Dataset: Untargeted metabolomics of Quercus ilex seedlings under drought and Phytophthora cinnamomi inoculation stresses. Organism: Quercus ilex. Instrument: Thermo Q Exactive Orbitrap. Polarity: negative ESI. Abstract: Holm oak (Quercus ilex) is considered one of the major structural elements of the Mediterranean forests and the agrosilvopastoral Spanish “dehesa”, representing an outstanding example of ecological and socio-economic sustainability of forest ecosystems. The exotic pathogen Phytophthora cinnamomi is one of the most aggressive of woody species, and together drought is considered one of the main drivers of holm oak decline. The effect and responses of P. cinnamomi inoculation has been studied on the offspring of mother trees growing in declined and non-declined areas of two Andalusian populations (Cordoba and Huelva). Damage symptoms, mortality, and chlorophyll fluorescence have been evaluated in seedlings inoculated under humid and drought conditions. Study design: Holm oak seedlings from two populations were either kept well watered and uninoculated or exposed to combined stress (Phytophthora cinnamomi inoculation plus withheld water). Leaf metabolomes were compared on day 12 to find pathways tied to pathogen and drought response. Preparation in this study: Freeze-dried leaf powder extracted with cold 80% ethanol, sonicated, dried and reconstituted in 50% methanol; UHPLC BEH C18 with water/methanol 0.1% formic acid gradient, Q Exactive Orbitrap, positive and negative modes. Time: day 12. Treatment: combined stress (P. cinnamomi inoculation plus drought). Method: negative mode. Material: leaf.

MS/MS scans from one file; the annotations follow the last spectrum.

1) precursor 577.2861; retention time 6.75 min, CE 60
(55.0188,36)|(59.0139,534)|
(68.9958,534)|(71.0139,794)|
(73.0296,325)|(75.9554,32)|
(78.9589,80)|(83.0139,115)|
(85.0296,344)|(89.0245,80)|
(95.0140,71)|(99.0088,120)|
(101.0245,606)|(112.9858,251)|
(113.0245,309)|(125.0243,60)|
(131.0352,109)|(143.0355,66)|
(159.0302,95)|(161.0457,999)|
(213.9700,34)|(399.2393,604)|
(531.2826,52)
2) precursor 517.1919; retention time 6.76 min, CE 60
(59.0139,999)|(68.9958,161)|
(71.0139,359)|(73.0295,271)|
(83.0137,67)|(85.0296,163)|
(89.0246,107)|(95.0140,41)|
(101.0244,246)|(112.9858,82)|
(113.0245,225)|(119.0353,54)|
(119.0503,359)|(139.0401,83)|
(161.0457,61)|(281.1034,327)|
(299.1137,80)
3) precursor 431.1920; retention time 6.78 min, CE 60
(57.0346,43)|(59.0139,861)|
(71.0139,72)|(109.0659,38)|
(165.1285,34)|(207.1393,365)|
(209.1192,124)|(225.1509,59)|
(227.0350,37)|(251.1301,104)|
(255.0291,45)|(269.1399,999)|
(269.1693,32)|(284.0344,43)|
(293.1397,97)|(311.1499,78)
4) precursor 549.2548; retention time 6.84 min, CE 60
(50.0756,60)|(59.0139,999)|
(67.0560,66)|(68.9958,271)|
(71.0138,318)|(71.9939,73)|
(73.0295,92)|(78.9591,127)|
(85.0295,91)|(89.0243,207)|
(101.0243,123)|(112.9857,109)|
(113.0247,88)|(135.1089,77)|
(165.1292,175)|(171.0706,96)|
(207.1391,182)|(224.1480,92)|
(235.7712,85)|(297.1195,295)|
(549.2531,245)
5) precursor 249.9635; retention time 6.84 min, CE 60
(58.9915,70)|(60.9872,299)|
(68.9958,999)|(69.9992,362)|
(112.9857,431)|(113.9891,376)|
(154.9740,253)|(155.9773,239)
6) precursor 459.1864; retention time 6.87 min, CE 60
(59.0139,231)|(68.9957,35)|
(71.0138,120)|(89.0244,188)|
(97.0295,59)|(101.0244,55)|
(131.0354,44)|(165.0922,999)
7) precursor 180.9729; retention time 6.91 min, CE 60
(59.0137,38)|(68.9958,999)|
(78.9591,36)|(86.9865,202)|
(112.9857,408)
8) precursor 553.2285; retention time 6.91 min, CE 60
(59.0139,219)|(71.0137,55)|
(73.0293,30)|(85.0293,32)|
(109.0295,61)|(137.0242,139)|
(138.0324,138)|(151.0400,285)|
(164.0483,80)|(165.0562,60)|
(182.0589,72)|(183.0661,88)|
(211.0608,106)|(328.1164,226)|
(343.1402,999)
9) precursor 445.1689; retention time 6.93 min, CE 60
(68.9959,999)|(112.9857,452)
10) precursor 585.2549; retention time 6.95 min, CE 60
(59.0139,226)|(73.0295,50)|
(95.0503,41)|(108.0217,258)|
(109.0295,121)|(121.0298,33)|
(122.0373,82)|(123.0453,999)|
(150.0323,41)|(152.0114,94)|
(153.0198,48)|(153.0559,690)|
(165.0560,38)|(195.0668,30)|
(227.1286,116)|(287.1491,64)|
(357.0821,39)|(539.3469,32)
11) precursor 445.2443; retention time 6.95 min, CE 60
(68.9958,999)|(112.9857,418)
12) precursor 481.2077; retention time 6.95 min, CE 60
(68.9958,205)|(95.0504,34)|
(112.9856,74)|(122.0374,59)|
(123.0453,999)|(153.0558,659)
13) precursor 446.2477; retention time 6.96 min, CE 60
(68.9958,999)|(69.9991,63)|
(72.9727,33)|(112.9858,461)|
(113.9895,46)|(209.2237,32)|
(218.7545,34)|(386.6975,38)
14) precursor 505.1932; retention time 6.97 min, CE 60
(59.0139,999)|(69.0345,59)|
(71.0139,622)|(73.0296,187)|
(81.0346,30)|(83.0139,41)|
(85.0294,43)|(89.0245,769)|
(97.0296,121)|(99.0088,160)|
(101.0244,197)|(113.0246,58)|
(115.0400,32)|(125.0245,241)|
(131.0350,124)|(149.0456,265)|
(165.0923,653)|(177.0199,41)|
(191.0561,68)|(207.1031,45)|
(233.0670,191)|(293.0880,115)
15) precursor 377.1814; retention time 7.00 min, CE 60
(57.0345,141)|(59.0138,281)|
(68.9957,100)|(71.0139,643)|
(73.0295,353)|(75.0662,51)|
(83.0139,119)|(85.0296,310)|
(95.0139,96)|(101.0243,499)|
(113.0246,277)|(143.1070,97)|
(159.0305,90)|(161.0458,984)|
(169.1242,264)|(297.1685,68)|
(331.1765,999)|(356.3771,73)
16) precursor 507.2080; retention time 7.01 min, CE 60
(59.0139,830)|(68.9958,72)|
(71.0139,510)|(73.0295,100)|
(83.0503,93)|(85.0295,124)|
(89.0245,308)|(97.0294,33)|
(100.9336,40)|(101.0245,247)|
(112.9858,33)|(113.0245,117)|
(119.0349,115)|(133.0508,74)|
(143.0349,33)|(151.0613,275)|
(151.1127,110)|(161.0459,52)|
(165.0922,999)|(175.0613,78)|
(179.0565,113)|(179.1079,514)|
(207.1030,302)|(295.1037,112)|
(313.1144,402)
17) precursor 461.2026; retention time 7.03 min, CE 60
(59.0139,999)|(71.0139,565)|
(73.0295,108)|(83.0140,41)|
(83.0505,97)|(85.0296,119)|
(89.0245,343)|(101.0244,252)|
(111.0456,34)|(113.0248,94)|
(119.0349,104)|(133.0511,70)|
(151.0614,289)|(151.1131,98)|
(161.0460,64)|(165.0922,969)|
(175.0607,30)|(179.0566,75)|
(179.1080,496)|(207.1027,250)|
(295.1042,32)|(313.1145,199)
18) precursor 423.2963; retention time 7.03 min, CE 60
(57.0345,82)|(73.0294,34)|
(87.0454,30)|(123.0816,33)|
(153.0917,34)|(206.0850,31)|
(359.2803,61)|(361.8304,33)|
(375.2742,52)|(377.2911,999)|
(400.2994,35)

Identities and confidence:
1 (577.2861): Ion formula C27H45O13-; adduct and structure open.
Assigned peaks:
  531.2826 C26H43O11-
  399.2393 C21H35O7-
  161.0457 C6H9O5-
  159.0302 C6H7O5-
  143.0355 C6H7O4-
  131.0352 C5H7O4-
  125.0243 C6H5O3-
  113.0245 C5H5O3-
  101.0245 C4H5O3-
  99.0088 C4H3O3-
  95.0140 C5H3O2-
  89.0245 C3H5O3-
  85.0296 C4H5O2-
  83.0139 C4H3O2-
  73.0296 C3H5O2-
  71.0139 C3H3O2-
  59.0139 C2H3O2-
2 (517.1919): Ion formula C23H33O13-; adduct and structure open.
Assigned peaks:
  299.1137 C14H19O7-
  281.1034 C14H17O6-
  161.0457 C6H9O5-
  139.0401 C7H7O3-
  119.0503 C8H7O-
  119.0353 C4H7O4-
  113.0245 C5H5O3-
  101.0244 C4H5O3-
  95.0140 C5H3O2-
  89.0246 C3H5O3-
  85.0296 C4H5O2-
  83.0137 C4H3O2-
  73.0295 C3H5O2-
  71.0139 C3H3O2-
  59.0139 C2H3O2-
3 (431.1920): Ion formula C20H31O10-; adduct and structure open.
Assigned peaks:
  311.1499 C16H23O6-
  293.1397 C16H21O5-
  269.1399 C14H21O5-
  251.1301 C14H19O4-
  209.1192 C12H17O3-
  207.1393 C13H19O2-
  71.0139 C3H3O2-
  59.0139 C2H3O2-
  57.0346 C3H5O-
4 (549.2548): Ion C25H41O13-, likely [M-H]- of C25H42O13; structure open.
Assigned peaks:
  549.2531 C25H41O13- precursor
  297.1195 C11H21O9-
  207.1391 C13H19O2-
  165.1292 C11H17O-
  113.0247 C5H5O3-
  101.0243 C4H5O3-
  89.0243 C3H5O3-
  85.0295 C4H5O2-
  73.0295 C3H5O2-
  71.0138 C3H3O2-
  67.0560 C5H7-
  59.0139 C2H3O2-
5 (249.9635): No confident match or formula.
6 (459.1864): Ion C21H31O11-, likely [M-H]- of C21H32O11; structure open.
Assigned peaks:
  165.0922 C10H13O2-
  131.0354 C5H7O4-
  101.0244 C4H5O3-
  97.0295 C5H5O2-
  89.0244 C3H5O3-
  71.0138 C3H3O2-
  59.0139 C2H3O2-
7 (180.9729): No annotation.
8 (553.2285): Ion formula C27H37O12-; adduct and structure open.
Assigned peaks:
  343.1402 C16H23O8-
  328.1164 C15H20O8-•
  211.0608 C10H11O5-
  183.0661 C9H11O4-
  165.0562 C9H9O3-
  151.0400 C8H7O3-
  138.0324 C7H6O3-•
  137.0242 C7H5O3-
  109.0295 C6H5O2-
  71.0137 C3H3O2-
  59.0139 C2H3O2-
9 (445.1689): Ion formula C18H30NaO11-; adduct and structure open. Another ion of the same compound would help confirm this.
Assigned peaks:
  112.9857 C2H2NaO4-
  68.9959 CH2NaO2-
10 (585.2549): Ion formula probably C28H41O13-.
Assigned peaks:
  227.1286 C12H19O4-
  153.0559 C8H9O3-
  153.0198 C7H5O4-
  123.0453 C7H7O2-
  109.0295 C6H5O2-
  108.0217 C6H4O2-•
  95.0503 C6H7O-
  73.0295 C3H5O2-
  59.0139 C2H3O2-
11 (445.2443): Not annotated.
12 (481.2077): Ion formula C24H33O10-; adduct and structure open.
Assigned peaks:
  153.0558 C8H9O3-
  123.0453 C7H7O2-
13 (446.2477): Unknown.
14 (505.1932): Ion C22H33O13-, likely [M+HCOO]- of C21H32O11; structure open.
Chance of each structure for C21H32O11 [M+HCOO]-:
  C=C(C)C1CC=C(C(=O)OC2OC(COC3OCC(O)C(O)C3O)C(O)C(O)C2O)CC1, p=0.20
  CC1(C)C2CC=C(C(=O)OC3OC(COC4OCC(O)C(O)C4O)C(O)C(O)C3O)C1C2, p=0.06
  CC(CCc1ccc(O)cc1)OC1OC(COC2OCC(O)C(O)C2O)C(O)C(O)C1O, p=0.05
  not listed, p=0.69
Assigned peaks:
  293.0880 C11H17O9-
  233.0670 C9H13O7-
  207.1031 C12H15O3-
  191.0561 C7H11O6-
  177.0199 C9H5O4-
  165.0923 C10H13O2-
  149.0456 C5H9O5-
  131.0350 C5H7O4-
  125.0245 C6H5O3-
  113.0246 C5H5O3-
  101.0244 C4H5O3-
  99.0088 C4H3O3-
  97.0296 C5H5O2-
  89.0245 C3H5O3-
  85.0294 C4H5O2-
  83.0139 C4H3O2-
  73.0296 C3H5O2-
  71.0139 C3H3O2-
  69.0345 C4H5O-
  59.0139 C2H3O2-
15 (377.1814): Ion formula C17H29O9-; adduct and structure open. Class: Prenol lipids.
Assigned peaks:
  331.1765 C16H27O7-
  169.1242 C10H17O2-
  161.0458 C6H9O5-
  159.0305 C6H7O5-
  143.1070 C8H15O2-
  113.0246 C5H5O3-
  101.0243 C4H5O3-
  95.0139 C5H3O2-
  85.0296 C4H5O2-
  83.0139 C4H3O2-
  73.0295 C3H5O2-
  71.0139 C3H3O2-
  59.0138 C2H3O2-
  57.0345 C3H5O-
16 (507.2080): Ion formula C22H35O13-; adduct and structure open.
Assigned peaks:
  313.1144 C11H21O10-
  295.1037 C11H19O9-
  207.1030 C12H15O3-
  179.1079 C11H15O2-
  179.0565 C6H11O6-
  175.0613 C7H11O5-
  165.0922 C10H13O2-
  161.0459 C6H9O5-
  151.1127 C10H15O-
  151.0613 C5H11O5-
  133.0508 C5H9O4-
  119.0349 C4H7O4-
  113.0245 C5H5O3-
  101.0245 C4H5O3-
  89.0245 C3H5O3-
  85.0295 C4H5O2-
  83.0503 C5H7O-
  73.0295 C3H5O2-
  71.0139 C3H3O2-
  59.0139 C2H3O2-
17 (461.2026): Ion formula C21H33O11-; adduct and structure open.
Assigned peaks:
  313.1145 C11H21O10-
  207.1027 C12H15O3-
  179.1080 C11H15O2-
  179.0566 C6H11O6-
  165.0922 C10H13O2-
  161.0460 C6H9O5-
  151.1131 C10H15O-
  151.0614 C5H11O5-
  133.0511 C5H9O4-
  119.0349 C4H7O4-
  113.0248 C5H5O3-
  101.0244 C4H5O3-
  89.0245 C3H5O3-
  85.0296 C4H5O2-
  83.0505 C5H7O-
  83.0140 C4H3O2-
  73.0295 C3H5O2-
  71.0139 C3H3O2-
  59.0139 C2H3O2-
18 (423.2963): Ion formula C21H43O8-; adduct and structure open.
Assigned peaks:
  377.2911 C20H41O6-
  359.2803 C20H39O5-
  57.0345 C3H5O-
